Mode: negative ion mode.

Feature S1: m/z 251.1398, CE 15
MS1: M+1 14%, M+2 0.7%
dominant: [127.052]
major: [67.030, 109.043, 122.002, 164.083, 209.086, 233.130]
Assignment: Ion formula C13H19N2O3-; adduct and structure open. Another ion of the same compound would help confirm this. Confidence 0.93. Retention 279 s.

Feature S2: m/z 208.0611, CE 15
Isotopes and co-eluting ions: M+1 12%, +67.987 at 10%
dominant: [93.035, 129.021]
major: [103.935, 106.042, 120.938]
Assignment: Tentative composition C10H10NO4-. Confidence 0.60. Retention 167 s.

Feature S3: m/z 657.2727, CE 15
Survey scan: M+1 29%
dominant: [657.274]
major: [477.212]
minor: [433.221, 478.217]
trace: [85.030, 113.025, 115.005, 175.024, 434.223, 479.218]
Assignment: Likely formula C31H46O15 ([M-H]-, ion C31H45O15-). Confidence 0.90. Retention 353 s.

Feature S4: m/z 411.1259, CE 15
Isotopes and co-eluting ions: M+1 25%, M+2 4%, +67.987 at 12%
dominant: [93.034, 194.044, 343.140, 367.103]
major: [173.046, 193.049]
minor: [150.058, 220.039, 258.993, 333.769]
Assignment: Likely formula C16H24O8 ([M-H+HCOONa]-, ion C17H24NaO10-). Another ion of the same compound would help confirm this. Confidence 0.91. Retention 158 s.

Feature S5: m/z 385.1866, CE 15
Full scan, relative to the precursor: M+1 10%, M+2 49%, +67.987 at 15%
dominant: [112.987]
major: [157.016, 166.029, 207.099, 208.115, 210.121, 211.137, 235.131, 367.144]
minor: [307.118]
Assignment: No confident match or formula. Retention 295 s.

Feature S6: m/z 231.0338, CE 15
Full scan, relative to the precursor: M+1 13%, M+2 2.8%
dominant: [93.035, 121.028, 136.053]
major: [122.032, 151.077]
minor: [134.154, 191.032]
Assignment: Likely formula C9H12O5S ([M-H]-, ion C9H11O5S-). Likely class: Organic sulfuric acids and derivatives. Confidence 0.97. Retention 276 s.
Possible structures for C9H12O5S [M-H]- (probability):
  0.45 (4-ethyl-2-methoxyphenyl)oxidanesulfonic acid, CCc1ccc(OS(=O)(=O)O)c(OC)c1
  0.55 something else

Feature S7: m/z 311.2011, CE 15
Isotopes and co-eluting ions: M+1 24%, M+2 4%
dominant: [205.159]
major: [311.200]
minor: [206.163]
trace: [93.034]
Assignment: Likely formula C21H28O2 ([M-H]-, ion C21H27O2-). Likely class: Benzene and substituted derivatives. Confidence 0.98. Retention 558 s.
Possible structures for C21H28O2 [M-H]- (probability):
  0.14 CC(C)(C)c1cc(Cc2ccccc2O)c(O)c(C(C)(C)C)c1 (in silico)
  0.09 2,6-ditert-butyl-4-[(2-hydroxyphenyl)methyl]phenol, CC(C)(C)c1cc(Cc2ccccc2O)cc(C(C)(C)C)c1O
  0.77 something else

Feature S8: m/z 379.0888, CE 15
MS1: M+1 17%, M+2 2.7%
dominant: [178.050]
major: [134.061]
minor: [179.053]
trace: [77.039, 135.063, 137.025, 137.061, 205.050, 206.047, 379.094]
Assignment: Likely formula C18H15F3N2O4 ([M-H]-, ion C18H14F3N2O4-). Likely class: Benzene and substituted derivatives. Confidence 0.98. Retention 150 s.

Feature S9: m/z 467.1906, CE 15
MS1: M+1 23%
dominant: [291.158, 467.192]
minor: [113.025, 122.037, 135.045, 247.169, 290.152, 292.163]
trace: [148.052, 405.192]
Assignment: Likely formula C23H32O10 ([M-H]-, ion C23H31O10-). Confidence 0.94. Retention 401 s.

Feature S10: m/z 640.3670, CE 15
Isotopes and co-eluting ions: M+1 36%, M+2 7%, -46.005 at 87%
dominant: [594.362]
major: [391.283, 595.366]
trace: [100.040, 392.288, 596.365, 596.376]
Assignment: Ion formula C33H54NO11-; adduct and structure open. Likely class: Steroids and steroid derivatives. Confidence 1.00. Retention 410 s.

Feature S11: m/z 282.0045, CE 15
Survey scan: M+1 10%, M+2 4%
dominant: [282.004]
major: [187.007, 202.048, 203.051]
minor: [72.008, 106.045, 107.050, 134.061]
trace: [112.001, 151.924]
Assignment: Ion formula C9H9NNaO6S-; adduct and structure open. Likely class: Carboxylic acids and derivatives. Another ion of the same compound would help confirm this. Confidence 0.98. Retention 83 s.

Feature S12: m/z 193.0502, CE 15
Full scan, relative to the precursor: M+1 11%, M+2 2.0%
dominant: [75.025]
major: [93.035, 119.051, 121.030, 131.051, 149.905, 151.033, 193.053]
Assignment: Ion formula C10H9O4-; adduct and structure open. Confidence 0.94. Retention 233 s.
Possible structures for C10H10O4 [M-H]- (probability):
  0.08 Monoethyl phthalate, CCOC(=O)c1ccccc1C(=O)O
  0.05 7-hydroxy-3-((S)-1-hydroxyethyl)isobenzofuran-1(3H)-one, CC(O)C1OC(=O)c2c(O)cccc21
  0.87 something else

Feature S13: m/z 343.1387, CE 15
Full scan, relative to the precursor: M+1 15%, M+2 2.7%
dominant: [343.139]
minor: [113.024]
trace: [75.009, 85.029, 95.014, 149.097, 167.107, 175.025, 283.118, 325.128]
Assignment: Ion formula C16H23O8-; adduct and structure open. Likely class: Organooxygen compounds. Confidence 0.98. Retention 156 s.

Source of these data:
Instrument: Waters SYNAPT G2-S
